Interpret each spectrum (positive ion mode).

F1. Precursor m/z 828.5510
86.0967 10 C5H12N+
146.9813 66 C2H5NaO4P+
184.0743 6
269.0013 4
623.5034 10
624.5021 5
645.4856 71
646.4875 35
647.4918 8
649.5197 4
769.4761 58 C43H71NaO8P+ (loss of C3H9N)
770.4803 27
771.4835 10
828.5503 100 precursor
Result: Composition C46H80NNaO8P+; not identified further. Class: Glycerophospholipids. Retention time: 769 s.

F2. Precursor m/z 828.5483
86.0972 9 C5H12N+
146.9811 56
184.0722 5
513.2402 4 C27H39NaO6P+
623.5040 13
624.5037 3 C40H66NO4+
645.4843 76
646.4872 35
647.4912 7
769.4752 64
770.4792 29
771.4852 8
773.5041 3
828.5480 100 precursor
Result: Composition C46H80NNaO8P+; not identified further. Class: Glycerophospholipids. Retention time: 767 s.

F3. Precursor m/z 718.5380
81.0713 5 C6H9+
95.0855 5 C7H11+
109.1002 4
184.0729 24 C5H15NO4P+
239.2377 6 C16H31O+
263.2372 3
265.2542 4 C18H33O+
308.2968 3
313.2740 5 C19H37O3+
575.5035 53 C37H67O4+
576.5070 28
577.5182 100 C37H69O4+
578.5228 40
579.5286 9
Result: Composition C39H77NO8P+; not identified further. Class: Glycerophospholipids. Retention time: 776 s.

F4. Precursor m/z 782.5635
86.0972 9 C5H12N+
146.9815 74 C2H5NaO4P+
184.0722 100
577.5181 15
578.5218 7
597.4862 8
599.4984 33
600.5035 15
721.4781 11
722.4792 9
723.4914 35 C39H73NaO8P+ (loss of C3H9N)
724.4944 12
780.5492 19
782.5629 57 precursor
Result: C42H82NO8P, [M+Na]+: PC 34:1 or an isomer (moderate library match). Belongs to phosphatidylcholine. Retention time: 768 s.

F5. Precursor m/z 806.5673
86.0970 2
146.9812 13
184.0724 100 C9H12O4+•
185.0761 6
625.5155 5
749.5067 5
750.5126 2
806.5674 8 precursor
Result: Composition C46H81NO8P+; not identified further. Class: Glycerophospholipids. Retention time: 770 s.

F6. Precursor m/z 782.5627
86.0967 11 C5H12N+
146.9811 100
184.0722 91
577.5172 20
578.5212 8
597.4840 15
598.4848 8
599.4979 44
600.4999 18
721.4752 13
723.4902 44
724.4919 18
780.5479 20
782.5632 79 precursor
Result: Level 3: C42H82NO8P | [M+Na]+ | PC 34:1 or isomer. Belongs to phosphatidylcholine. Retention time: 765 s.

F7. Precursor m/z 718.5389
81.0708 3
95.0867 7 C7H11+
109.1025 5 C8H13+
121.1003 4
184.0732 30 C5H15NO4P+
185.0790 3
239.2381 13 C16H31O+
265.2528 5 C18H33O+
306.2797 5 C20H36NO+
575.5052 61 C37H67O4+
576.5060 29
577.5192 100 C37H69O4+
578.5233 46
579.5255 11
Result: Composition C39H77NO8P+; not identified further. Class: Glycerophospholipids. Retention time: 777 s.

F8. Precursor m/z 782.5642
86.0967 10 C5H12N+
146.9810 100
184.0719 87
577.5166 19
578.5251 7
597.4850 16
599.4977 34
600.5020 15
721.4760 12
722.4774 6
723.4915 39 C39H73NaO8P+ (loss of C3H9N)
724.4935 17
780.5488 27
782.5634 83 precursor
Result: Level 3: C42H82NO8P | [M+Na]+ | PC 34:1 or isomer. Compound class: phosphatidylcholine. Retention time: 766 s.

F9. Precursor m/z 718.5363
95.0856 7 C7H11+
109.1019 6 C8H13+
121.1019 5 C9H13+
123.1176 5 C9H15+
135.1160 7
184.0731 29 C5H15NO4P+
239.2370 8 C16H31O+
265.2530 5 C18H33O+
339.2885 5 C21H39O3+
575.5041 52 C37H67O4+
576.5065 28
577.5176 100 C37H69O4+
578.5205 34
579.5272 8
Result: Composition C39H77NO8P+; not identified further. Class: Glycerophospholipids. Retention time: 774 s.

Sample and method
Mass spectrometer: impact
Study design: Pseudomonas aeruginosa PAO1 was grown statically for 72 h in nine artificial sputum media formulations and LB to compare secondary metabolite production. Each medium had growth wells and cell-free control wells. A follow-up compared SCFM1 with SCFM1 plus porcine gastric mucin.
Sample metadata: run type: medium control; medium: Romling artificial sputum medium; setting: static 24-well plate, 37 C; time: 72 h
Study: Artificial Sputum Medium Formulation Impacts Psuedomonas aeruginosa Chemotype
Keywords: artificial sputum medium, ASM, Biofilm
